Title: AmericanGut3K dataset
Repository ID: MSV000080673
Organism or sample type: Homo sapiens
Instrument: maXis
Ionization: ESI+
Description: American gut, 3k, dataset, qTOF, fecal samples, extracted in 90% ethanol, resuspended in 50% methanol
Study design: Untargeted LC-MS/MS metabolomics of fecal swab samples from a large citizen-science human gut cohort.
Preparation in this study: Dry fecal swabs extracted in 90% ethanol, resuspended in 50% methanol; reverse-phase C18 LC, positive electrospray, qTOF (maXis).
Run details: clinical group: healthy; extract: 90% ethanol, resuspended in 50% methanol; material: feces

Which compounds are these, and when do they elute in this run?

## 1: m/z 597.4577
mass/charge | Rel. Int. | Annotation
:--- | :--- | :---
89.0602 | 0.262 | C4H9O2+
133.0856 | 0.344 | C6H13O3+
177.1110 | 0.229 | 
183.2092 | 0.041 | 
221.1372 | 0.058 | C10H21O5+
255.2315 | 1.000 | C16H31O2+
256.2364 | 0.104 | 
265.1629 | 0.068 | 
271.2614 | 0.076 | 
315.2896 | 0.051 | C19H39O3+
415.2494 | 0.125 | 
581.4256 | 0.089 | C30H61O10+ loss of CH4
597.4566 | 0.318 | C31H65O10+ (precursor)
-> Ion C31H65O10+, likely [M+H]+ of C31H64O10; structure open. Eluted at 6.9 min.
Ranked candidates for C31H64O10 [M+H]+: CCCCCCCCCCCCCOCCOCCOCCOCCOCCOCCOCCOCCOCCO 0.32 | CC(C)CCCCCCCCCCOCCOCCOCCOCCOCCOCCOCCOCCOCCO 0.05 | CCCCCCCCCCC(C)COCCOCCOCCOCCOCCOCCOCCOCCOCCO 0.04 | something else 0.59

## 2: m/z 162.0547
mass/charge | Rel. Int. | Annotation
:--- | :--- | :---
100.0292 | 0.089 | 
102.9710 | 0.077 | 
139.9822 | 0.045 | 
144.0443 | 0.213 | C9H6NO+ loss of H2O
162.0541 | 1.000 | C9H8NO2+ (precursor)
-> Ion C9H8NO2+, likely [M+H]+ of C9H7NO2; structure open. Eluted at 1.8 min.
Ranked candidates for C9H7NO2 [M+H]+: Quinoline-4,8-diol, Oc1ccnc2c(O)cccc12 0.30 | 1,5-isoquinolinediol, O=c1[nH]ccc2c(O)cccc12 0.04 | something else 0.66

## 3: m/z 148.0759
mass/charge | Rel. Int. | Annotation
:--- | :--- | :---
95.0430 | 0.039 | 
105.0321 | 0.048 | 
120.0810 | 0.162 | C8H10N+ loss of CO
130.0651 | 0.151 | C9H8N+ loss of H2O
133.0434 | 0.054 | 
148.0766 | 1.000 | C9H10NO+ (precursor)
-> Ion C9H10NO+, likely [M+H]+ of C9H9NO; structure open. Eluted at 3.1 min.
Ranked candidates for C9H9NO [M+H]+: 3-methyl-2-oxindole, CC1C(O)=Nc2ccccc21 0.34 | something else 0.66

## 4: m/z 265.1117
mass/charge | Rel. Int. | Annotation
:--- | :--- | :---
84.0452 | 0.053 | C4H6NO+
121.9078 | 0.059 | 
122.0704 | 1.000 | C6H8N3+
123.0728 | 0.168 | 
124.0789 | 0.059 | 
128.1056 | 0.148 | 
136.0364 | 0.078 | 
138.0937 | 0.073 | 
144.0280 | 0.092 | 
144.0486 | 0.746 | C6H10NOS+
160.0627 | 0.117 | C9H8N2O+•
166.9122 | 0.070 | 
187.0763 | 0.070 | 
190.9612 | 0.081 | 
191.0551 | 0.075 | 
200.1294 | 0.123 | 
205.0970 | 0.064 | 
211.0489 | 0.075 | 
221.1597 | 0.059 | 
228.1247 | 0.159 | 
231.9964 | 0.075 | 
246.1283 | 0.154 | 
-> Ion formula C12H17N4OS+; adduct and structure open. Likely class: Diazines. Eluted at 0.5 min.

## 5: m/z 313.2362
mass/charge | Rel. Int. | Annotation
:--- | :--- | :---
81.0725 | 0.041 | 
277.2168 | 0.170 | C18H29O2+ loss of 2 H2O
295.2263 | 1.000 | C18H31O3+ loss of H2O
296.2289 | 0.188 | 
-> Ion formula C18H33O4+; adduct and structure open. Another ion of the same compound would help confirm this. Eluted at 5.5 min.

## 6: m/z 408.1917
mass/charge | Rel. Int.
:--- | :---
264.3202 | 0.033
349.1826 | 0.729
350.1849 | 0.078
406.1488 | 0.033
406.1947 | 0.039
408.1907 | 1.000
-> Formula C20H26FN3O5 ([M+H]+), rings plus double bonds: 9. No structure assigned. Eluted at 2.5 min.

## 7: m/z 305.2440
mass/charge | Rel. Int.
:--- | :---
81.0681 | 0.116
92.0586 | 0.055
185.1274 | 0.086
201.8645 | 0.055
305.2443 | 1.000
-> Ion formula C18H34NaO2+; adduct and structure open. Another ion of the same compound would help confirm this. Eluted at 7.7 min.

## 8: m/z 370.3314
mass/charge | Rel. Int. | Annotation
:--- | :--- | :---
86.0970 | 0.504 | C5H12N+
132.1015 | 1.000 | C6H14NO2+
133.1032 | 0.043 | 
324.3245 | 0.055 | C21H42NO+ loss of CH2O2
370.3305 | 0.186 | C22H44NO3+ (precursor)
-> [M+H]+ of Leu-C16:0 (C22H43NO3); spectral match. CCCCCCCCCCCCCCCC(=O)NC(CC(C)C)C(=O)O Chain isomers are possible. Eluted at 7.5 min.

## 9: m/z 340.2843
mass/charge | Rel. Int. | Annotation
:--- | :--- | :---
81.0704 | 0.014 | C6H9+
83.0854 | 0.048 | C6H11+
97.1014 | 0.021 | C7H13+
109.1006 | 0.025 | C8H13+
111.1171 | 0.021 | C8H15+
123.1200 | 0.015 | 
125.1323 | 0.010 | C9H17+
133.1025 | 0.019 | 
137.0965 | 0.011 | C9H13O+
142.1586 | 0.051 | C9H20N+
154.1214 | 0.017 | 
161.1306 | 0.017 | 
165.1294 | 0.015 | 
172.1339 | 0.023 | C9H18NO2+
173.1450 | 0.011 | 
245.2254 | 0.024 | C18H29+ loss of C2H9NO3
263.2372 | 0.030 | C18H31O+ loss of C2H7NO2
280.2618 | 0.097 | 
281.2634 | 0.011 | 
298.2727 | 0.131 | C18H36NO2+ loss of C2H2O
299.2744 | 0.015 | 
340.2842 | 1.000 | C20H38NO3+ (precursor)
-> Ion formula C20H38NO3+; adduct and structure open. Eluted at 6.7 min.

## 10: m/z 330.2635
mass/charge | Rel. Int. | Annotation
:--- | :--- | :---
151.1101 | 0.059 | 
277.2165 | 0.154 | C18H29O2+ loss of 2 H2O + NH3
278.2217 | 0.045 | 
295.2263 | 1.000 | C18H31O3+ loss of H2O + NH3
296.2291 | 0.212 | 
-> Ion C18H36NO4+, likely [M+NH4]+ of C18H32O4; structure open. Eluted at 5.5 min.
Ranked candidates for C18H32O4 [M+NH4]+: 10,13-dioxooctadecanoic acid, CCCCCC(=O)CCC(=O)CCCCCCCCC(=O)O 0.32 | CCCCCC1OC1CC1OC1CCCCCCCC(=O)O 0.06 | something else 0.62
